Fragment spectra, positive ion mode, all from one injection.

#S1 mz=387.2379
167.1067,100 (C10H15O2+)
185.1170,79 (C10H17O3+)
143.0703,67 (C7H11O3+ (piece *C1CCC(C(C)C(=O)O)O1))
111.0804,46 (C7H11O+)
93.0700,27 (C7H9+)
121.1011,25 (C9H13+)
125.0596,16 (C7H9O2+)
203.1273,16 (C10H19O4+)
69.0338,9 (C4H5O+)
83.0855,7 (C6H11+)
67.0545,6 (C5H7+)
83.0493,5 (C5H7O+)
2-[5-[2-[2-[5-(2-hydroxypropyl)oxolan-2-yl]propanoyloxy]propyl]oxolan-2-yl]propanoic acid, C20H34O7, [M+H]+, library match (level 2). SMILES O=C(OC(C)CC1CCC(C(C)C(=O)O)O1)C(C)C1CCC(CC(C)O)O1. It comes off at 6.2 min.

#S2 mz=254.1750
95.0856,100 (C7H11+)
81.0701,91 (C6H9+)
254.1758,58 (C14H24NO3+ precursor)
57.0340,41 (C3H5O+)
137.1325,37 (C10H17+)
85.0650,32 (C5H9O+)
100.0394,30 (C4H6NO2+)
236.1645,27 (C14H22NO2+)
83.0857,19 (C6H11+)
69.0702,16 (C5H9+)
155.1432,12 (C10H19O+)
55.0547,12 (C4H7+)
67.0545,11 (C5H7+)
97.1011,10 (C7H13+)
57.0703,9 (C4H9+)
71.0494,5 (C4H7O+)
111.1170,5 (C8H15+)
208.1698,5 (C13H22NO+)
154.1594,4 (C10H20N+)
195.1134,4
Ion formula C14H24NO3+; adduct and structure open. Likely class: Fatty Acyls. It comes off at 6.4 min.

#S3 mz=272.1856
172.1696,100 (C10H22NO+ (piece *NC(C)C(=O)CCCCCCC))
254.1751,53 (C14H24NO3+)
95.0855,36 (C7H11+)
81.0701,34 (C6H9+)
137.1325,19 (C10H17+)
101.0233,16 (C4H5O3+ (piece *C(=O)CCC(=O)O))
57.0339,15 (C3H5O+)
154.1588,14 (C10H20N+)
85.0649,11 (C5H9O+)
100.0392,10 (C4H6NO2+)
272.1862,10 (C14H26NO4+ precursor)
236.1646,8 (C14H22NO2+)
155.1431,7 (C10H19O+ (piece *C(C)C(=O)CCCCCCC))
83.0857,5 (C6H11+)
97.1012,5 (C7H13+)
[M+H]+ of 4-oxo-4-(3-oxodecan-2-ylamino)butanoic acid (C14H25NO4); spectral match. CCCCCCCC(=O)C(C)NC(=O)CCC(=O)O. It comes off at 6.3 min.

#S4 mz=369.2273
167.1067,100 (C10H15O2+)
111.0804,69 (C7H11O+)
93.0699,38 (C7H9+)
185.1172,36 (C10H17O3+)
143.0702,32 (C7H11O3+)
121.1012,32 (C9H13+)
125.0597,17 (C7H9O2+)
69.0338,16 (C4H5O+)
67.0545,12 (C5H7+)
149.0968,8 (C10H13O+)
83.0856,6 (C6H11+)
139.1116,4 (C9H15O+)
Ion formula C20H33O6+; adduct and structure open. Likely class: Carboxylic acids and derivatives. It comes off at 6.2 min.

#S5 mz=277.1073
135.0440,100 (C8H7O2+ methylenedioxybenzyl or methoxybenzoyl)
161.0597,67 (C10H9O2+)
131.0491,32 (C9H7O+)
227.0704,8 (C14H11O3+)
109.0648,5 (C7H9O+)
277.1078,5 (C15H17O5+ precursor)
199.0752,5 (C13H11O2+)
[M+H]+ of 7,8-dihydromethysticin (C15H16O5); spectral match. COC1=CC(=O)OC(CCc2ccc3c(c2)OCO3)C1. It comes off at 6.3 min.

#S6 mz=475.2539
87.0805,100 (C5H11O+)
159.1379,52 (C9H19O2+)
69.0703,45 (C5H9+)
129.0546,39 (C6H9O3+)
147.0651,35 (C6H11O4+)
69.0338,28 (C4H5O+)
83.0492,27 (C5H7O+)
73.0651,26 (C4H9O+)
111.0441,18 (C6H7O2+)
215.1276,16 (C11H19O4+)
81.0336,11 (C5H5O+)
99.0440,9 (C5H7O2+)
55.0548,6 (C4H7+)
85.0286,5 (C4H5O2+)
Ion formula C23H39O10+; adduct and structure open. Likely class: Peptidomimetics. It comes off at 6.5 min.

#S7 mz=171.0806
171.0805,100 (C12H11O+ precursor)
143.0856,15 (C11H11+)
128.0620,10 (C10H8+•)
153.0699,8 (C12H9+)
129.0698,2 (C10H9+)
152.0622,2 (C12H8+•)
115.0542,1 (C9H7+)
145.0646,1 (C10H9O+)
155.0603,1
148.0184,1
97.0077,1
55.0183,1 (C3H3O+)
88.9527,1
89.0708,1
Ion formula C12H11O+; adduct and structure open. It comes off at 5.8 min.

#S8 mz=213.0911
213.0906,100 (C14H13O2+ precursor)
195.0802,49 (C14H11O+)
171.0804,36 (C12H11O+)
185.0961,32 (C13H13O+)
157.0648,11 (C11H9O+)
167.0854,6 (C13H11+)
55.0182,5 (C3H3O+)
198.0669,4
157.1010,4 (C12H13+)
112.1118,4
84.9596,3
129.1382,3
144.0566,3
170.0723,3
169.0647,2 (C12H9O+)
Ion formula C14H13O2+; adduct and structure open. It comes off at 5.8 min.

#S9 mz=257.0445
189.0546,100
229.0500,63 (C13H9O4+)
159.0442,56 (C10H7O2+)
187.0390,50 (C11H7O3+)
229.0855,44
215.0703,25
257.0450,23 (C14H9O5+ precursor)
175.0391,20 (C10H7O3+)
131.0491,15
187.0750,12
173.0597,9 (C11H9O2+)
203.0336,7 (C11H7O4+)
201.0547,5 (C12H9O3+)
Ion formula C14H9O5+; adduct and structure open. It comes off at 6.5 min.

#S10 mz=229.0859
159.0441,100 (C10H7O2+)
189.0546,90 (C11H9O3+)
229.0842,88 (C14H13O3+ precursor)
187.0389,84 (C11H7O3+)
175.0391,42 (C10H7O3+)
131.0490,30 (C9H7O+)
173.0596,23 (C11H9O2+)
187.0745,11 (C12H11O2+)
201.0906,10 (C13H13O2+)
87.0806,9
69.0704,9
55.0547,9 (C4H7+)
201.0542,8 (C12H9O3+)
214.0625,6
145.0648,6 (C10H9O+)
199.0388,5 (C12H7O3+)
183.0802,4 (C13H11O+)
158.0729,4
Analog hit: Micromarin F | COc1ccc2ccc(=O)oc2c1CC=C(C)CO | [M+H-H2O]+ | delta -14.0157 | -CH2. That gives C14H13O3+. Treat the relationship as a lead only. It comes off at 6.6 min.

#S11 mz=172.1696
172.1696,100 (C10H22NO+ precursor)
154.1590,42 (C10H20N+)
81.0701,30 (C6H9+)
95.0856,29 (C7H11+)
55.0548,16 (C4H7+)
70.0655,14 (C4H8N+)
57.0340,11 (C3H5O+)
69.0702,8 (C5H9+)
71.0495,7 (C4H7O+)
97.1012,6 (C7H13+)
58.0656,5 (C3H8N+)
84.0809,5 (C5H10N+)
137.1324,4 (C10H17+)
67.0546,4 (C5H7+)
83.0857,4 (C6H11+)
148.9778,3
102.0914,3 (C5H12NO+)
57.0704,3 (C4H9+)
56.0499,3 (C3H6N+)
85.0649,2 (C5H9O+)
98.0965,2 (C6H12N+)
114.1274,2 (C7H16N+)
Ion formula C10H22NO+; adduct and structure open. It comes off at 6.3 min.

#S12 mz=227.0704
169.0648,100 (C12H9O+)
141.0698,88 (C11H9+)
227.0704,82 (C14H11O3+ precursor)
90.9767,64
199.0753,59 (C13H11O2+)
197.0600,28 (C13H9O2+)
185.0597,10 (C12H9O2+)
209.0596,5 (C14H9O2+)
55.0183,5 (C3H3O+)
Ion formula C14H11O3+; adduct and structure open. It comes off at 6.3 min.

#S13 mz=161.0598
131.0491,100 (C9H7O+)
161.0597,90 (C10H9O2+ precursor)
103.0542,32 (C8H7+)
Ion formula C10H9O2+; adduct and structure open. Possibly formed in the source. It comes off at 6.3 min.

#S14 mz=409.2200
409.2191,100 (C20H34NaO7+ precursor)
225.1098,60 (C10H18NaO4+)
323.1840,14 (C16H28NaO5+)
305.1720,4 (C16H26NaO4+)
207.0980,4
216.1252,2
Ion formula C20H34NaO7+; adduct and structure open. It comes off at 6.1 min.

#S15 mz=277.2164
277.2160,100 (C18H29O2+ precursor)
131.0491,94 (C9H7O+)
135.0440,75 (C8H7O2+)
161.0595,57
93.0699,39 (C7H9+)
107.0853,25 (C8H11+)
81.0700,24 (C6H9+)
121.1013,22 (C9H13+)
79.0544,21 (C6H7+)
135.1171,19 (C10H15+)
95.0855,19 (C7H11+)
67.0544,16 (C5H7+)
149.1326,16 (C11H17+)
109.1012,12 (C8H13+)
105.0699,11 (C8H9+)
91.0542,11 (C7H7+)
95.0492,11 (C6H7O+)
103.0542,10 (C8H7+)
69.0702,10 (C5H9+)
161.1320,10 (C12H17+)
133.1013,9 (C10H13+)
109.0649,9 (C7H9O+)
Ion formula C18H29O2+; adduct and structure open. It comes off at 6.5 min.

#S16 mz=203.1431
145.1012,100 (C11H13+)
203.1431,68 (C14H19O+ precursor)
185.1323,22 (C14H17+)
105.0699,14 (C8H9+)
161.1323,13 (C12H17+)
143.0858,13 (C11H11+)
157.1013,12 (C12H13+)
129.1384,9
117.0701,8 (C9H9+)
119.0854,8 (C9H11+)
159.1167,8 (C12H15+)
112.1120,7
130.0777,6
161.0963,6 (C11H13O+)
133.1010,6 (C10H13+)
91.0541,4 (C7H7+)
93.0698,4 (C7H9+)
Ion formula C14H19O+; adduct and structure open. It comes off at 6.0 min.

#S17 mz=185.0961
185.0961,100 (C13H13O+ precursor)
157.0648,24 (C11H9O+)
157.1010,11 (C12H13+)
170.0726,9 (C12H10O+•)
144.0567,6 (C10H8O+•)
142.0780,5 (C11H10+•)
167.0852,4 (C13H11+)
129.0696,4 (C10H9+)
107.0491,3 (C7H7O+)
84.9598,2
152.0623,2
165.0694,1
143.0853,1 (C11H11+)
Ion formula C13H13O+; adduct and structure open. It comes off at 5.8 min.

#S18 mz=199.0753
199.0753,100 (C13H11O2+ precursor)
169.0648,20 (C12H9O+)
141.0699,15 (C11H9+)
125.0962,7
107.0855,5
81.0699,4
181.0640,4 (C13H9O+)
79.0545,3 (C6H7+)
171.0814,3 (C12H11O+)
125.0026,3
84.9600,3
91.8681,3
128.0617,3 (C10H8+•)
56.9650,3
158.1536,2
74.0965,2
55.0184,2 (C3H3O+)
154.0750,2
55.0548,2
186.8923,2
97.1017,2
Ion formula C13H11O2+; adduct and structure open. It comes off at 6.3 min.
Possible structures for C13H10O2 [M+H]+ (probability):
3-(2-Furanyl)-2-phenyl-2-propenal, O=CC(=Cc1ccco1)c1ccccc1 0.12
9-(furan-2-yl)nona-2,8-dien-4,6-diyn-1-ol, OCC=CC#CC#CC=Cc1ccco1 0.06
none of these 0.82

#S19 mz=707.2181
315.0863,100 (C17H15O6+)
300.0627,18 (C16H12O6+•)
171.0652,17 (C8H11O4+)
85.0285,13 (C4H5O2+)
83.0493,7 (C5H7O+)
111.0440,5 (C6H7O2+)
C33H38O17, seen as [M+H]+. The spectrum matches Isolinariinn C, COc1ccc(-c2cc(=O)c3c(O)c(OC)c(OC4OC(COC5OC(C)C(O)C(OC(C)=O)C5OC(C)=O)C(O)C(O)C4O)cc3o2)cc1 (MSI level 2). Isomers are not excluded. It comes off at 5.9 min.

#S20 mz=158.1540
158.1540,100 (C9H20NO+ precursor)
102.0914,44 (C5H12NO+)
57.0704,12 (C4H9+)
125.0025,10
97.0078,5
106.9921,4
Likely formula C9H19NO ([M+H]+, ion C9H20NO+). It comes off at 5.9 min.

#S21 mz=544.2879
346.1988,100 (C18H29NNaO4+)
544.2873,73 (C28H43NNaO8+ precursor)
236.0899,14 (C10H15NNaO4+)
331.1870,13 (C18H28NaO4+)
207.0988,6 (C10H16NaO3+)
136.0733,6 (C6H11NNaO+)
221.1162,5
254.1013,4
192.0991,4 (C9H15NNaO2+)
Likely formula C28H43NO8 ([M+Na]+, ion C28H43NNaO8+). It comes off at 6.3 min.

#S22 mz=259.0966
259.0965,100 (C15H15O4+ precursor)
135.0440,86 (C8H7O2+)
161.0598,26 (C10H9O2+)
241.0859,20 (C15H13O3+)
215.0704,14 (C13H11O3+)
203.0696,14 (C12H11O3+)
199.0752,14 (C13H11O2+)
227.0703,13 (C14H11O3+)
211.0759,12 (C14H11O2+)
169.0646,10
109.0647,10 (C7H9O+)
229.0860,9 (C14H13O3+)
131.0489,8
151.0389,8 (C8H7O3+)
185.0601,8 (C12H9O2+)
231.1022,8 (C14H15O3+)
111.0440,7 (C6H7O2+)
197.0599,7 (C13H9O2+)
244.0735,7
137.0596,6 (C8H9O2+)
216.0782,6
173.0597,6 (C11H9O2+)
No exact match. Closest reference: Dihydrokavain, COC1=CC(=O)OC(CCc2ccccc2)C1 ([M+H-H2O]+ 215.1067), shifted by +43.9898 (+CO2). Ion formula C15H15O4+. The link is tentative. It comes off at 6.3 min.

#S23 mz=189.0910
189.0909,100 (C12H13O2+ precursor)
161.0960,39 (C11H13O+)
174.0675,38 (C11H10O2+•)
171.0803,11 (C12H11O+)
147.0803,10 (C10H11O+)
131.0491,8 (C9H7O+)
143.0857,4 (C11H11+)
107.0490,4 (C7H7O+)
179.0697,3
146.0727,3
133.0645,2 (C9H9O+)
132.9285,2
84.9598,2
128.0621,2
133.1011,2 (C10H13+)
119.0856,2 (C9H11+)
105.0699,2 (C8H9+)
150.9386,2
Ion formula C12H13O2+; adduct and structure open. It comes off at 6.1 min.

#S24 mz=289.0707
229.0497,100 (C13H9O4+)
257.0445,18 (C14H9O5+)
289.0708,10 (C15H13O6+ precursor)
Likely formula C15H12O6 ([M+H]+, ion C15H13O6+). It comes off at 6.5 min.

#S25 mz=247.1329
247.1330,100 (C15H19O3+ precursor)
161.0961,40 (C11H13O+)
147.0804,22 (C10H11O+)
124.0868,6
119.0856,5 (C9H11+)
162.1039,5 (C11H14O+•)
144.0934,4 (C11H12+•)
232.0560,4
133.0648,4 (C9H9O+)
129.0698,3 (C10H9+)
135.0802,3 (C9H11O+)
173.1324,3 (C13H17+)
133.1014,3 (C10H13+)
105.0700,3 (C8H9+)
159.1171,2 (C12H15+)
145.1012,2 (C11H13+)
91.0540,2 (C7H7+)
Ion formula C15H19O3+; adduct and structure open. It comes off at 6.6 min.

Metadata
Acquired on: Q Exactive
Study design: Benchmarking dataset of NIH natural product library plates pooled and run on a Q Exactive. Runs vary in in-source fragmentation energy and MS2 collision energy. No biological groups are compared.
Run details: method: ddMS2 collision energy 10 eV with in-source fragmentation; material: NIH natural products library pooled plates 8, 10, 18, 20, 28; run type: standard
Dataset: IIN - Benchmarking dataset - NIH Natural Products - Dilutions and in-source fragmentation experiments
Repository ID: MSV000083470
